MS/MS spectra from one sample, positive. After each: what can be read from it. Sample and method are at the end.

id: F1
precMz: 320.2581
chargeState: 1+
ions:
  81.0705: 591  # C6H9+
  93.0704: 468  # C7H9+
  95.0860: 470  # C7H11+
  105.0703: 381  # C8H9+
  107.0859: 515  # C8H11+
  109.1015: 361  # C8H13+
  119.0858: 585  # C9H11+
  123.0443: 399  # C7H7O2+
  133.1012: 422  # C10H13+
  145.1011: 496  # C11H13+
  151.1118: 322  # C10H15O+
  163.1118: 598  # C11H15O+
  191.1066: 1000  # C12H15O2+
  276.1958: 451  # C17H26NO2+ (loss of C3H8)
Ion formula C20H34NO2+; adduct and structure open. Eluted at 588 s.

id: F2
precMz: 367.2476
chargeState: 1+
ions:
  79.0548: 407  # C6H7+
  81.0704: 645  # C6H9+
  83.0861: 381  # C6H11+
  93.0703: 462  # C7H9+
  95.0860: 411  # C7H11+
  97.1016: 571  # C7H13+
  105.0702: 289  # C8H9+
  107.0859: 454  # C8H11+
  109.1015: 370  # C8H13+
  125.0962: 623  # C8H13O+
  151.1117: 286  # C10H15O+
  165.1274: 292  # C11H17O+
  189.1121: 562  # C9H17O4+
  277.2160: 1000  # C18H29O2+ (loss of C3H6O3)
Ion C21H35O5+, likely [M+H]+ of C21H34O5; structure open. Eluted at 589 s.

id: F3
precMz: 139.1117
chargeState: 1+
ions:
  71.0499: 854  # C4H7O+ (loss of C5H8)
  71.0862: 1000  # C5H11+ (loss of C4H4O)
  79.0549: 77  # C6H7+ (loss of C3H8O)
  81.0705: 735  # C6H9+ (loss of C3H6O)
  85.0654: 141  # C5H9O+ (loss of C4H6)
  86.0041: 75
  95.0497: 81  # C6H7O+ (loss of C3H8)
  95.0860: 548  # C7H11+ (loss of C2H4O)
  96.0894: 54
  97.0652: 151  # C6H9O+ (loss of C3H6)
  99.0809: 677  # C6H11O+ (loss of C3H4)
  116.9723: 120
  123.0806: 101  # C8H11O+ (loss of CH4)
  123.1171: 106
Ion formula C9H15O+; adduct and structure open. Eluted at 589 s.

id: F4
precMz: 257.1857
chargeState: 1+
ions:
  71.0498: 60  # C4H7O+
  81.0704: 320  # C6H9+
  83.0861: 85  # C6H11+
  85.0653: 67  # C5H9O+
  95.0860: 1000  # C7H11+
  97.1016: 184  # C7H13+
  109.1015: 380  # C8H13+
  151.1481: 470  # C11H19+
  168.1382: 70  # C10H18NO+ (loss of C3H7NO2)
  169.1586: 201  # C11H21O+ (loss of C2H4N2O2)
  194.1539: 168  # C12H20NO+ (loss of CH5NO2)
  196.1695: 97  # C12H22NO+ (loss of CH3NO2)
  212.1644: 919  # C12H22NO2+ (loss of CH3NO)
  257.1863: 922  # C13H25N2O3+ precursor
Ion C13H25N2O3+, likely [M+H]+ of C13H24N2O3; structure open. Eluted at 591 s.

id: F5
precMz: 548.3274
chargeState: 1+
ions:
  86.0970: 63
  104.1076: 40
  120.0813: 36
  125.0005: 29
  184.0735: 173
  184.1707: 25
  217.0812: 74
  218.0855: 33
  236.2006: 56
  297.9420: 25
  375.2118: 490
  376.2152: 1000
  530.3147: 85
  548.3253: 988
Unassigned. Eluted at 593 s.

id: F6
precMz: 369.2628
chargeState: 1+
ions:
  79.0548: 278  # C6H7+
  81.0705: 987  # C6H9+
  83.0861: 643  # C6H11+
  93.0704: 227  # C7H9+
  95.0860: 1000  # C7H11+
  97.1016: 351  # C7H13+
  107.0859: 205  # C8H11+
  109.1015: 369  # C8H13+
  111.0808: 207  # C7H11O+
  125.0963: 333  # C8H13O+
  143.0703: 290  # C7H11O3+
  175.0966: 289  # C8H15O4+
  189.1122: 245  # C9H17O4+
  227.1277: 170  # C12H19O4+
Ion formula C21H37O5+; adduct and structure open. Eluted at 594 s.

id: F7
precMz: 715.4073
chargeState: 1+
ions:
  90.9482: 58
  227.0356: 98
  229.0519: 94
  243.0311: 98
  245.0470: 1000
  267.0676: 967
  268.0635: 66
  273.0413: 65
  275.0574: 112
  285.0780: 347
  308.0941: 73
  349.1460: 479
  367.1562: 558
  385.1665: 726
Unassigned. Eluted at 595 s.

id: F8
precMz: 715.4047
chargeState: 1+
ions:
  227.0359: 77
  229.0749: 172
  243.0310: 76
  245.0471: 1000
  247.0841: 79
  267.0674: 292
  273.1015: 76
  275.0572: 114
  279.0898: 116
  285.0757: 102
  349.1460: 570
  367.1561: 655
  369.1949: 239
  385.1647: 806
Not annotated. Eluted at 597 s.

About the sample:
Instrument: Q Exactive
Medium: OBA agar
Extract: ethyl acetate
Run type: medium control
Dataset: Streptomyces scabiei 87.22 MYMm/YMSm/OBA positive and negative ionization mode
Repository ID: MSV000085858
